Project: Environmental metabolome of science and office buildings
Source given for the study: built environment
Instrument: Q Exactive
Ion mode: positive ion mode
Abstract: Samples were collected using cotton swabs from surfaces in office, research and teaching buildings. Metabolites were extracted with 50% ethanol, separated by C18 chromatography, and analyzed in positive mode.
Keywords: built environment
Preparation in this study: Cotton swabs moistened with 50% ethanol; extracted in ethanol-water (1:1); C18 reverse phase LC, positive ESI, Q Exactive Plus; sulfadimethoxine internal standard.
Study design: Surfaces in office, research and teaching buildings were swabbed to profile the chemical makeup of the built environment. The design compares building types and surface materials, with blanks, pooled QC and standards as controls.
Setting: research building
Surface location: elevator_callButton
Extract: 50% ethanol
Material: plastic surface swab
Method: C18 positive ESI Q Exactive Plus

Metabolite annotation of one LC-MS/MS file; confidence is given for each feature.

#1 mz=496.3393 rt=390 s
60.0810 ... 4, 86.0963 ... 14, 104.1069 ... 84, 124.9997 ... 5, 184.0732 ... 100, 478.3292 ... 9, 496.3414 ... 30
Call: Level 3: LPC 16:0 | C24H50NO7P | [M+H]+. Branching and the place of the chain on the backbone are not determined.
Peak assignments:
  496.3414 = C24H51NO7P+ precursor
  478.3292 = C24H49NO6P+ (H2O lost)
  184.0732 = C5H15NO4P+
  124.9997 = C2H6O4P+
  104.1069 = C5H14NO+
  86.0963 = C5H12N+
  60.0810 = C3H10N+

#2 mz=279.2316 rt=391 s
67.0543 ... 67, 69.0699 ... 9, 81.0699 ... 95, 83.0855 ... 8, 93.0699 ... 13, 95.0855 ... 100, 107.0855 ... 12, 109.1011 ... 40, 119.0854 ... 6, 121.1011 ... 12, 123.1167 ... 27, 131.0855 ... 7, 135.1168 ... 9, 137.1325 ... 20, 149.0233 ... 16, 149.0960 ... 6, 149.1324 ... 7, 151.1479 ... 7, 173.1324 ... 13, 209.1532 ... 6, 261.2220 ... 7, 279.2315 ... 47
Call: The ion is C18H31O2+. Class: Fatty Acyls.
Peak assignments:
  279.2315 = C18H31O2+ precursor
  261.2220 = C18H29O+ (H2O lost)
  209.1532 = C13H21O2+ (C5H10 lost)
  151.1479 = C11H19+
  149.1324 = C11H17+
  149.0960 = C10H13O+
  137.1325 = C10H17+
  135.1168 = C10H15+
  131.0855 = C10H11+
  123.1167 = C9H15+
  121.1011 = C9H13+
  119.0854 = C9H11+
  109.1011 = C8H13+
  107.0855 = C8H11+
  95.0855 = C7H11+
  93.0699 = C7H9+
  83.0855 = C6H11+
  81.0699 = C6H9+
  69.0699 = C5H9+
  67.0543 = C5H7+

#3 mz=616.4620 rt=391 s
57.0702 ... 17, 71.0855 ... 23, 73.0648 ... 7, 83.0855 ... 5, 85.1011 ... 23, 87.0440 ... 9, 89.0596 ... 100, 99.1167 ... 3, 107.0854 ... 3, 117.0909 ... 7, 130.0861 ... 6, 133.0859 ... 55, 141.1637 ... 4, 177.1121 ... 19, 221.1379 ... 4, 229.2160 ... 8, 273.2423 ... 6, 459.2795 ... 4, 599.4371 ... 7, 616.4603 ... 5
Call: The ion is C30H66NO11+.
Peak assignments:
  616.4603 = C30H66NO11+ precursor
  599.4371 = C30H63O11+ (NH3 lost)
  273.2423 = C16H33O3+
  229.2160 = C14H29O2+
  177.1121 = C8H17O4+
  133.0859 = C6H13O3+
  117.0909 = C6H13O2+
  89.0596 = C4H9O2+
  87.0440 = C4H7O2+
  85.1011 = C6H13+
  83.0855 = C6H11+
  73.0648 = C4H9O+
  71.0855 = C5H11+
  57.0702 = C4H9+

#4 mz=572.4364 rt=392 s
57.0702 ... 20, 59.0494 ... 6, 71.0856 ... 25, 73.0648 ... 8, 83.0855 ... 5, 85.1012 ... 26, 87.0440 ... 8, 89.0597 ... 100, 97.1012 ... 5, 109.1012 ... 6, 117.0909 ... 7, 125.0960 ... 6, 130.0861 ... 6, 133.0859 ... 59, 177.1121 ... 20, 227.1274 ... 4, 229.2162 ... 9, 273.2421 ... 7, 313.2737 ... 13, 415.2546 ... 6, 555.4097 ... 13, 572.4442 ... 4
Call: The ion is C28H62NO10+.
Peak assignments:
  555.4097 = C28H59O10+ (NH3 lost)
  415.2546 = C18H39O10+
  313.2737 = C19H37O3+
  273.2421 = C16H33O3+
  229.2162 = C14H29O2+
  227.1274 = C12H19O4+
  177.1121 = C8H17O4+
  133.0859 = C6H13O3+
  125.0960 = C8H13O+
  117.0909 = C6H13O2+
  109.1012 = C8H13+
  97.1012 = C7H13+
  89.0597 = C4H9O2+
  87.0440 = C4H7O2+
  85.1012 = C6H13+
  83.0855 = C6H11+
  73.0648 = C4H9O+
  71.0856 = C5H11+
  59.0494 = C3H7O+
  57.0702 = C4H9+

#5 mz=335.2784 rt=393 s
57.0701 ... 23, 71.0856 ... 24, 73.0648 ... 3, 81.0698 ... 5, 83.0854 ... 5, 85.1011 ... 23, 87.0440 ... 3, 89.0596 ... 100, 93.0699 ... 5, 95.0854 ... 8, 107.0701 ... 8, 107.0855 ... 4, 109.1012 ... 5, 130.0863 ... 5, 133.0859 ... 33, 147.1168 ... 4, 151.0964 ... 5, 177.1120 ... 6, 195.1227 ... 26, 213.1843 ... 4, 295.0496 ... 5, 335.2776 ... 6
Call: Ion C18H39O5+, likely [M+H]+ of C18H38O5; structure open.
Chance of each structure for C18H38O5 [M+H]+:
  30% 2-[2-[2-(2-decoxyethoxy)ethoxy]ethoxy]ethanol, CCCCCCCCCCOCCOCCOCCOCCO
  7% 2-[2-[2-[2-(3-methylnonoxy)ethoxy]ethoxy]ethoxy]ethanol, CCCCCCC(C)CCOCCOCCOCCOCCO
  6% 2-[2-[2-[2-(8-methylnonoxy)ethoxy]ethoxy]ethoxy]ethanol, CC(C)CCCCCCCOCCOCCOCCOCCO
  3% 2-[2-[2-[2-(7-methylnonoxy)ethoxy]ethoxy]ethoxy]ethanol, CCC(C)CCCCCCOCCOCCOCCOCCO
  54% something else
Peak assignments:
  335.2776 = C18H39O5+ precursor
  195.1227 = C8H19O5+
  151.0964 = C6H15O4+
  109.1012 = C8H13+
  107.0855 = C8H11+
  107.0701 = C4H11O3+
  95.0854 = C7H11+
  93.0699 = C7H9+
  85.1011 = C6H13+
  83.0854 = C6H11+
  81.0698 = C6H9+
  71.0856 = C5H11+
  57.0701 = C4H9+

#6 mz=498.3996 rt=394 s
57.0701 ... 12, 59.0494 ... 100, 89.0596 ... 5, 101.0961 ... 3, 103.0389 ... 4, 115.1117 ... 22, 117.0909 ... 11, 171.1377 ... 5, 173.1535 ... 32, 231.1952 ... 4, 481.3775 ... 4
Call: Ion C25H56NO8+, likely [M+NH4]+ of C25H52O8; structure open.
Chance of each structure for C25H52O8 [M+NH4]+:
  36% CCCCOCC(C)OCC(C)OCC(C)OCC(C)OCC(C)OCC(C)OCC(C)O
  7% CCCCOC(C)COC(C)COC(C)COC(C)COC(C)COC(C)COC(C)CO
  5% CCC(C)OCC(C)OCC(C)OCC(C)OCC(C)OCC(C)OCC(C)OCC(C)O
  4% CC(C)COC(C)COC(C)COC(C)COC(C)COC(C)COC(C)COC(C)CO
  48% something else
Peak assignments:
  173.1535 = C10H21O2+
  171.1377 = C10H19O2+
  117.0909 = C6H13O2+
  115.1117 = C7H15O+
  103.0389 = C4H7O3+
  89.0596 = C4H9O2+
  59.0494 = C3H7O+
  57.0701 = C4H9+

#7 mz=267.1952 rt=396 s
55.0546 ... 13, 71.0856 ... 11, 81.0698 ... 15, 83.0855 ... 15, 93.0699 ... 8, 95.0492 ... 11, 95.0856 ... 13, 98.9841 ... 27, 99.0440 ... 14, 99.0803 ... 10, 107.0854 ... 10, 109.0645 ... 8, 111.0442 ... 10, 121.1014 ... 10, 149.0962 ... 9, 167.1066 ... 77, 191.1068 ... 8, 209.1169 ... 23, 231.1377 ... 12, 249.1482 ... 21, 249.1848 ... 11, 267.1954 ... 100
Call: The ion is C16H27O3+.
Peak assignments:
  267.1954 = C16H27O3+ precursor
  249.1848 = C16H25O2+ (H2O lost)
  209.1169 = C12H17O3+ (C4H10 lost)
  167.1066 = C10H15O2+
  149.0962 = C10H13O+
  121.1014 = C9H13+
  111.0442 = C6H7O2+
  109.0645 = C7H9O+
  107.0854 = C8H11+
  99.0803 = C6H11O+
  99.0440 = C5H7O2+
  95.0856 = C7H11+
  95.0492 = C6H7O+
  93.0699 = C7H9+
  83.0855 = C6H11+
  81.0698 = C6H9+
  71.0856 = C5H11+
  55.0546 = C4H7+

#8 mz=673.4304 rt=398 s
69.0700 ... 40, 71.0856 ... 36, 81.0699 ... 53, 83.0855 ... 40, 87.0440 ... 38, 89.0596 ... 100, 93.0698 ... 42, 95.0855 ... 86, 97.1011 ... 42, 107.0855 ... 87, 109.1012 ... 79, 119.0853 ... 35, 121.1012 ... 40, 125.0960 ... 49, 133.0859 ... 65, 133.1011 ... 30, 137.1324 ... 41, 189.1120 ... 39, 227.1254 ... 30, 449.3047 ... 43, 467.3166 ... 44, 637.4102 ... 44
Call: Best formula C39H60O9 as [M+H]+; not identified further.
Peak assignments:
  637.4102 = C39H57O7+ (2 H2O lost)
  467.3166 = C30H43O4+
  449.3047 = C30H41O3+
  189.1120 = C9H17O4+
  137.1324 = C10H17+
  133.1011 = C10H13+
  125.0960 = C8H13O+
  121.1012 = C9H13+
  119.0853 = C9H11+
  109.1012 = C8H13+
  107.0855 = C8H11+
  97.1011 = C7H13+
  95.0855 = C7H11+
  93.0698 = C7H9+
  87.0440 = C4H7O2+
  83.0855 = C6H11+
  81.0699 = C6H9+
  71.0856 = C5H11+
  69.0700 = C5H9+
